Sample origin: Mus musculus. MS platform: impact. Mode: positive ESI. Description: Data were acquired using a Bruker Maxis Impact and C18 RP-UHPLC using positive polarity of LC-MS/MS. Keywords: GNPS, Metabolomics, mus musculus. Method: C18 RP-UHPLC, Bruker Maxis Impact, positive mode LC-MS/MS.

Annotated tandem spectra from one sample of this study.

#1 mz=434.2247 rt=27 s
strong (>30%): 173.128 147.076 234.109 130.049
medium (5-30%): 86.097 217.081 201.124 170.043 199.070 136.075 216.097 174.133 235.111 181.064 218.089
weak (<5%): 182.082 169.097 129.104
Likely formula C17H31N5O8 ([M+H]+, ion C17H32N5O8+). Confidence 0.99.
Possible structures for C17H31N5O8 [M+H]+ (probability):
  0.08 CCC(C)C(NC(=O)C(N)CO)C(=O)NC(CO)C(=O)NC(CCC(N)=O)C(=O)O (in silico)
  0.07 CC(C)CC(NC(=O)C(N)CO)C(=O)NC(CO)C(=O)NC(CCC(N)=O)C(=O)O (in silico)
  0.85 none of these

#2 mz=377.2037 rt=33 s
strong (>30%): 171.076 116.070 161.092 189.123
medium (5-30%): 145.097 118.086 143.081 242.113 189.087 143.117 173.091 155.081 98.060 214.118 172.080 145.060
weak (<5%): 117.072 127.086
Likely formula C15H28N4O7 ([M+H]+, ion C15H29N4O7+). Confidence 0.97.
Possible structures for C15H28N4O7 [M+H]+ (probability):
  0.20 CC(NC(=O)C(NC(=O)C(N)CO)C(C)O)C(=O)NC(C(=O)O)C(C)C (in silico)
  0.80 none of these

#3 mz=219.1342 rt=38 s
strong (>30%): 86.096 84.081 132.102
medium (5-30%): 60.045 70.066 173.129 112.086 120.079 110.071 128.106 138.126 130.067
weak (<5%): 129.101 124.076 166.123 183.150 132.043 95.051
Likely formula C9H18N2O4 ([M+H]+, ion C9H19N2O4+). Confidence 0.96.
Possible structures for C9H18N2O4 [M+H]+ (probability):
  0.30 Serylleucine, CC(C)CC(NC(=O)C(N)CO)C(=O)O
  0.06 Ser-Ile, CCC(C)C(NC(=O)C(N)CO)C(=O)O
  0.64 none of these

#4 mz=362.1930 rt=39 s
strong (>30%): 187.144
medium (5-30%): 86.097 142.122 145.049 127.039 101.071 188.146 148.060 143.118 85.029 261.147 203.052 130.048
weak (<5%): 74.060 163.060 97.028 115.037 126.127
Likely formula C15H27N3O7 ([M+H]+, ion C15H28N3O7+). Confidence 0.97.

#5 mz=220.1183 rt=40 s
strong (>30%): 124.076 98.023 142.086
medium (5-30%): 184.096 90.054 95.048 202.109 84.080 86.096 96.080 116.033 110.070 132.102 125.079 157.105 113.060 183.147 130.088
[M+H]+ of C9H17NO5: pantothenic acid, CC(C)(CO)C(O)C(=O)NCCC(=O)O. Confidence 0.92.
Possible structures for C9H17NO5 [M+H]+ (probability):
  0.92 pantothenic acid, CC(C)(CO)C(O)C(=O)NCCC(=O)O
  0.08 none of these

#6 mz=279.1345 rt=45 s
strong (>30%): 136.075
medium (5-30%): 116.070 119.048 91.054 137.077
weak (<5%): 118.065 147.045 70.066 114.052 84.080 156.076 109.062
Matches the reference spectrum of tyrosyl-proline. Formula C14H18N2O4, ion [M+H]+, structure C(=O)(O)C1CCCN1C(=O)C(N)Cc1ccc(O)cc1. Isomers are not excluded.

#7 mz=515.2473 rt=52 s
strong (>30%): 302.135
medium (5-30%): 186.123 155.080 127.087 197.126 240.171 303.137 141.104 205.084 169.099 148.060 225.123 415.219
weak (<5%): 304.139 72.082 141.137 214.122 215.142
Likely formula C21H34N6O9 ([M+H]+, ion C21H35N6O9+). Confidence 0.97.
Possible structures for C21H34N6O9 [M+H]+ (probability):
  0.21 CC(C)C(NC(=O)C(N)CC(N)=O)C(=O)N1CCCC1C(=O)NCC(=O)NC(CCC(=O)O)C(=O)O (in silico)
  0.79 none of these

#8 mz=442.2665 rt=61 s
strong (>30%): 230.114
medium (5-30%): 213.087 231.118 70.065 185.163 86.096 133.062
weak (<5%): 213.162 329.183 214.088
Likely formula C20H35N5O6 ([M+H]+, ion C20H36N5O6+). Confidence 0.99.
Possible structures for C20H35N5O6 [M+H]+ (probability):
  0.10 CCC(C)C(N)C(=O)NC(C(=O)N1CCCC1C(=O)NC(CC(N)=O)C(=O)O)C(C)C (in silico)
  0.07 CC(C)CC(N)C(=O)NC(C(=O)N1CCCC1C(=O)NC(CC(N)=O)C(=O)O)C(C)C (in silico)
  0.83 none of these

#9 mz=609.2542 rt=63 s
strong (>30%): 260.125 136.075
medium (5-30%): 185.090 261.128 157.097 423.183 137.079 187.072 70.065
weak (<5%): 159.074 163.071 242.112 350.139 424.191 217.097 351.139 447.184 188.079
Likely formula C26H36N6O11 ([M+H]+, ion C26H37N6O11+). Confidence 0.98.

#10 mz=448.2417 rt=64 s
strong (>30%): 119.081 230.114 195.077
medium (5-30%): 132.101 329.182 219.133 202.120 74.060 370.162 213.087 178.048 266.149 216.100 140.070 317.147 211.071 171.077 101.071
Likely formula C18H33N5O8 ([M+H]+, ion C18H34N5O8+). Confidence 0.99.
Possible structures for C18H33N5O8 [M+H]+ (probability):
  0.15 CC(C)CC(NC(=O)C(CO)NC(=O)C(CCC(N)=O)NC(=O)C(N)C(C)O)C(=O)O (in silico)
  0.05 CCC(C)C(NC(=O)C(CO)NC(=O)C(CCC(N)=O)NC(=O)C(N)C(C)O)C(=O)O (in silico)
  0.80 none of these

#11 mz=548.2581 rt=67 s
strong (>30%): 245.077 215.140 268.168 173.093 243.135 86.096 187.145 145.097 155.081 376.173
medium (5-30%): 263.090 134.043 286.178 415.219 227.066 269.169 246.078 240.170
Likely formula C22H37N5O11 ([M+H]+, ion C22H38N5O11+). Confidence 0.99.
Possible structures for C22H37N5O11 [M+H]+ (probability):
  0.16 CC(C)CC(NC(=O)C(NC(=O)C(C)N)C(C)O)C(=O)NC(CCC(=O)O)C(=O)NC(CC(=O)O)C(=O)O (in silico)
  0.84 none of these

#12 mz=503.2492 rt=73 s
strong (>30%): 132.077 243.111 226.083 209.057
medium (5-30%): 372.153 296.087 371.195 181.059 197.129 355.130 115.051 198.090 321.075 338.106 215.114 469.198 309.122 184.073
Likely formula C20H34N6O9 ([M+H]+, ion C20H35N6O9+). Confidence 0.96.
Possible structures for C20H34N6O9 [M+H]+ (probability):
  0.11 CC(C)CC(NC(=O)C(CCC(=O)O)NC(=O)C(CCC(N)=O)NC(=O)C(N)CC(N)=O)C(=O)O (in silico)
  0.05 CCC(C)C(NC(=O)C(CCC(=O)O)NC(=O)C(CCC(N)=O)NC(=O)C(N)CC(N)=O)C(=O)O (in silico)
  0.84 none of these

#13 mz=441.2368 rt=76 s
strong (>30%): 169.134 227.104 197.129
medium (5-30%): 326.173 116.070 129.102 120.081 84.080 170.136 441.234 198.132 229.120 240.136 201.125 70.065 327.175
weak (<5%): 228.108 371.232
Likely formula C20H32N4O7 ([M+H]+, ion C20H33N4O7+). Confidence 0.95.
Possible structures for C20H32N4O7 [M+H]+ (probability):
  0.22 CC(C)C(NC(=O)C1CCCN1)C(=O)NC(CCC(=O)O)C(=O)N1CCCC1C(=O)O (in silico)
  0.78 none of these

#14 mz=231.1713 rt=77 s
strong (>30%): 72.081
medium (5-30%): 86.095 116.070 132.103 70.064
Likely formula C11H22N2O3 ([M+H]+, ion C11H23N2O3+). Confidence 0.99.

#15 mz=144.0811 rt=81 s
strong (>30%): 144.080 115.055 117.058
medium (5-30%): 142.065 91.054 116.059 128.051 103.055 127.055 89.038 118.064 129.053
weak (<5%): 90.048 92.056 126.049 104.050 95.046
The ion is C10H10N+. Confidence 1.00.

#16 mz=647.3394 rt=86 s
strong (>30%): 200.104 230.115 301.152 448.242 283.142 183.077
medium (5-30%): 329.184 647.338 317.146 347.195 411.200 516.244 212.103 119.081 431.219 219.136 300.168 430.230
Likely formula C26H46N8O11 ([M+H]+, ion C26H47N8O11+). Likely class: Carboxylic acids and derivatives. Confidence 0.94.
Possible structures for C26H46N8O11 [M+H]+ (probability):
  0.19 CC(C)CC(NC(=O)C(CO)NC(=O)C(CCC(N)=O)NC(=O)C(NC(=O)C(CCC(N)=O)NC(=O)C(C)N)C(C)O)C(=O)O (in silico)
  0.81 none of these

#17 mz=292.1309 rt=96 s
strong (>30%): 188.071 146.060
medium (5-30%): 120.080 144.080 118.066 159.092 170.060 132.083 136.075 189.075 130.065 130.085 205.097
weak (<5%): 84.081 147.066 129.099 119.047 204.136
The ion is C14H18N3O4+. Confidence 0.99.
Possible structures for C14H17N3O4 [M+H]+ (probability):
  0.30 NC(CO)C(=O)NC(Cc1c[nH]c2ccccc12)C(=O)O
  0.03 Trp-Ser, NC(Cc1c[nH]c2ccccc12)C(=O)NC(CO)C(=O)O
  0.67 none of these

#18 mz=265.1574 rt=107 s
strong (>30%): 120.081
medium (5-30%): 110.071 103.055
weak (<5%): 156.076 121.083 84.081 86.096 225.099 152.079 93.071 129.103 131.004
[M+H]+ of C14H20N2O3: Phenylalanylvaline, CC(C)C(NC(=O)C(N)Cc1ccccc1)C(=O)O, or an isomer much like it. Confidence 0.90.
Possible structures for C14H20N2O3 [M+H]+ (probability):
  0.90 Phenylalanylvaline, CC(C)C(NC(=O)C(N)Cc1ccccc1)C(=O)O
  0.10 none of these

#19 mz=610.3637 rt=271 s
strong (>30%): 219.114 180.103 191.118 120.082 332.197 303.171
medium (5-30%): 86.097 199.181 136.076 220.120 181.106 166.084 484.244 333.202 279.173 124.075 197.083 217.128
Likely formula C33H47N5O6 ([M+H]+, ion C33H48N5O6+). Confidence 0.96.

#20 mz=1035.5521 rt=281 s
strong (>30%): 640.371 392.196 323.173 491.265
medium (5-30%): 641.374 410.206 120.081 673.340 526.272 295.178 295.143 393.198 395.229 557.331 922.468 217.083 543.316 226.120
Unknown.

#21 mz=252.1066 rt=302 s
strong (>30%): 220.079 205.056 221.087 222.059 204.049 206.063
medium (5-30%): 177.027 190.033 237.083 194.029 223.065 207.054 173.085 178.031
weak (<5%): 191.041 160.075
Tentative composition C13H18NO2S+. Confidence 0.79.

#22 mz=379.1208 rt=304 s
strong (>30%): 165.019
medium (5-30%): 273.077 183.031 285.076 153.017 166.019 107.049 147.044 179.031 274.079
Likely formula C22H18O6 ([M+H]+, ion C22H19O6+). Likely class: Diarylheptanoids. Confidence 0.97.
Possible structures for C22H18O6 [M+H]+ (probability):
  0.13 Phelligrin A, O=C1CC(c2ccc(O)cc2)Oc2cc(O)c(Cc3ccccc3O)c(O)c21
  0.04 O=C1CC(c2ccc(O)cc2)Oc2c(Cc3ccccc3O)c(O)cc(O)c21 (in silico)
  0.83 none of these

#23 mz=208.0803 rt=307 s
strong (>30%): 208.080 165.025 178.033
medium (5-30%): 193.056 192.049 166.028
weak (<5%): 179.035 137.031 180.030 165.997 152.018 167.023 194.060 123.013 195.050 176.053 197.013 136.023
Likely formula C11H13NOS ([M+H]+, ion C11H14NOS+). Confidence 0.96.

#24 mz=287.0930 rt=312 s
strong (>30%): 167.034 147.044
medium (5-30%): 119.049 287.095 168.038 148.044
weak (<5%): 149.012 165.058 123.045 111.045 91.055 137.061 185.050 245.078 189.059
Putatively Sakuranetin (C16H14O5, [M+H]+): COc1cc(O)c2c(c1)OC(c1ccc(O)cc1)CC2=O

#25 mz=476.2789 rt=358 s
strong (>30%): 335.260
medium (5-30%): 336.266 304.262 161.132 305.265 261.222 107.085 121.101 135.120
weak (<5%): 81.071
Lipid: LPE 18:3 (C23H42NO7P, [M+H]+).

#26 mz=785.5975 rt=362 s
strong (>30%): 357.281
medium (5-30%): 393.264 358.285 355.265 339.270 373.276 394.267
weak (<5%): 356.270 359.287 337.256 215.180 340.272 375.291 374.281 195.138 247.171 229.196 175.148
The ion is C48H81O8+. Likely class: Steroids and steroid derivatives. Confidence 1.00.
Possible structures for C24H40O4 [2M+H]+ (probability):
  0.30 Deoxycholic acid, CC(CCC(=O)O)C1CCC2C3CCC4CC(O)CCC4(C)C3CC(O)C12C
  0.13 ChenoDeoxyCholic acid, CC(CCC(=O)O)C1CCC2C3C(O)CC4CC(O)CCC4(C)C3CCC12C
  0.05 Hyodeoxycholic acid, CC(CCC(=O)O)C1CCC2C3CC(O)C4CC(O)CCC4(C)C3CCC12C
  0.04 CC(CCC(=O)O)C1CCC2C3CCC4CC(O)CCC4(C)C3C(O)CC12C
  0.03 1beta,3alpha-Dihydroxy-5beta-cholan-24-oic Acid, CC(CCC(=O)O)C1CCC2C3CCC4CC(O)CC(O)C4(C)C3CCC12C
  0.45 none of these

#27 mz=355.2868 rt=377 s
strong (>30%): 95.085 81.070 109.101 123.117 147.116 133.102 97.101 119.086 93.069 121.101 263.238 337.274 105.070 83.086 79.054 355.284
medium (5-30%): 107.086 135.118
The ion is C21H39O4+. Confidence 1.00.

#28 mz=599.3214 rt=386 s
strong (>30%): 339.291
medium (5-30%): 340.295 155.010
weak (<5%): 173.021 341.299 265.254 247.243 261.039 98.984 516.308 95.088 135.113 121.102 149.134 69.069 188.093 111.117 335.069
Likely formula C27H51O12P ([M+H]+, ion C27H52O12P+). Confidence 0.98.

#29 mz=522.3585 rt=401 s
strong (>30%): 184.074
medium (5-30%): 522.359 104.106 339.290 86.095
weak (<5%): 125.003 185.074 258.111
lysophosphatidylcholine; LPC 18:1; C26H52NO7P; [M+H]+.

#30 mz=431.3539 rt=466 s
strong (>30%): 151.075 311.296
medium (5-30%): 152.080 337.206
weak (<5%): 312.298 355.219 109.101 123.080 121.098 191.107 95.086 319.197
The ion is C28H47O3+. Confidence 0.92.
Possible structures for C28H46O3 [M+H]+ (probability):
  0.07 Cc1c(O)cc2c(c1C)OC(C)(CCCC(C)CCCC(C)CCCC(C)C)CC2=O
  0.05 CC(=CCC1=C(O)C(C)=C(C)C(=O)C1=O)CCCC(C)CCCC(C)CCCC(C)C
  0.03 Cc1c(O)cc2c(c1C)OC(C)(CCCC(C)CCCC(C)CCC1OC1(C)C)CC2 (in silico)
  0.03 Cc1c(O)cc2c(c1C)OC(C)(CCCC(C)CCCC(C)CCCC(C)C=O)CC2 (in silico)
  0.82 none of these

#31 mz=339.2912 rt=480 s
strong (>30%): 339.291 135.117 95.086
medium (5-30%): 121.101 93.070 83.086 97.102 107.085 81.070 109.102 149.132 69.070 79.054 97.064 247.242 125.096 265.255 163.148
The ion is C21H39O3+. Confidence 1.00.

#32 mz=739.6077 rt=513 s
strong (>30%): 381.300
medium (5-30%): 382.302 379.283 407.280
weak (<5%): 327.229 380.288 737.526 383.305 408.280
The ion is C42H84NaO8+. Confidence 0.95.
